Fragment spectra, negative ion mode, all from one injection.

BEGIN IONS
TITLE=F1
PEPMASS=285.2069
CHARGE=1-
59.0139 76 C2H3O2-
87.0091 30 C3H3O3- loss of C13H26O
103.0414 19
267.1971 43 C16H27O3- loss of H2O
271.8204 22
285.2084 100 precursor
END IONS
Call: Composition C16H29O4-; not identified further. Estimated probability 0.99. Eluted at 7.4 min. Collision energy 30.

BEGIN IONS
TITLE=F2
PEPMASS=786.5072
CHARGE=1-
168.0440 12 C4H11NO4P-
225.1868 17 C14H25O2-
251.2014 32 C16H27O2-
253.2164 22 C16H29O2-
257.2271 19 C19H29-
277.2173 76 C18H29O2-
279.2328 47 C18H31O2-
293.2125 13 C18H29O3-
295.2647 8 C19H35O2-
301.2174 100 C20H29O2-
302.2203 5
502.2940 8 C25H45NO7P-
712.4897 22
786.5170 8 precursor
END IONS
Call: Likely formula C45H74NO8P ([M-H]-, ion C45H73NO8P-). Class: Glycerophospholipids. Estimated probability 0.99. Eluted at 7.4 min. Collision energy 30.
Candidates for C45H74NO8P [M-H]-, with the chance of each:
  CCC=CCC=CCC=CCC=CCC=CCCCC(=O)OC(COC(=O)CCCCCCCC=CCC=CCC=CCC)COP(=O)(O)OCCN(C)C: 0.21
  CCC=CCC=CCC=CCC=CCC=CCCCC(=O)OCC(COP(=O)(O)OCCN(C)C)OC(=O)CCCCCCCC=CCC=CCC=CCC: 0.14
  none of these: 0.65

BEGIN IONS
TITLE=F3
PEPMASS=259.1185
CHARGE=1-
57.0346 12 C3H5O-
59.0138 51 C2H3O2-
73.0294 10 C3H5O2- loss of C9H14O4
87.0086 88 C3H3O3- loss of C9H16O3
95.0499 7 C6H7O- loss of C6H12O5
97.0658 9 C6H9O- loss of C6H10O5
99.0450 21 C5H7O2- loss of C7H12O4
111.0815 13 C7H11O- loss of C5H8O5
113.0607 9 C6H9O2- loss of C6H10O4
127.0402 6 C6H7O3- loss of C6H12O3
143.0712 12 C7H11O3- loss of C5H8O3
153.0922 6 C9H13O2- loss of C3H6O4
215.0921 5 C10H15O5- loss of C2H4O
259.1184 100 precursor
END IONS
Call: Composition C12H19O6-; not identified further. Estimated probability 1.00. Eluted at 7.4 min. Collision energy 30.

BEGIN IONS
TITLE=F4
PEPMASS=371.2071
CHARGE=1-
59.0140 100 C2H3O2-
87.0090 50 C3H3O3-
173.8413 38
178.8049 35
266.0448 36
END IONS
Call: Composition C19H31O7-; not identified further. Estimated probability 0.94. Eluted at 7.4 min. Collision energy 30.

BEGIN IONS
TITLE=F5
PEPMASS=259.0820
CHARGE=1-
57.0348 18 C3H5O-
59.0140 54 C2H3O2-
73.0298 21 C3H5O2- loss of C8H10O5
87.0086 100 C3H3O3- loss of C8H12O4
99.0450 18 C5H7O2- loss of C6H8O5
111.0817 17 C7H11O- loss of C4H4O6
113.0611 13 C6H9O2- loss of C5H6O5
END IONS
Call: Composition C11H15O7-; not identified further. Estimated probability 0.99. Eluted at 7.4 min. Collision energy 30.

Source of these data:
Organism or sample type: Caenorhabditis elegans
Mass spectrometer: Thermo Orbitrap ID-X Tribrid
This injection: genotype: wild type; medium: NGM plates with OP50, 51 mM NaCl; material: whole worms (day 1 adults); time: day 1 adult; method: negative mode lipidomics, C18; sample source: C.Elegans tissue
Title: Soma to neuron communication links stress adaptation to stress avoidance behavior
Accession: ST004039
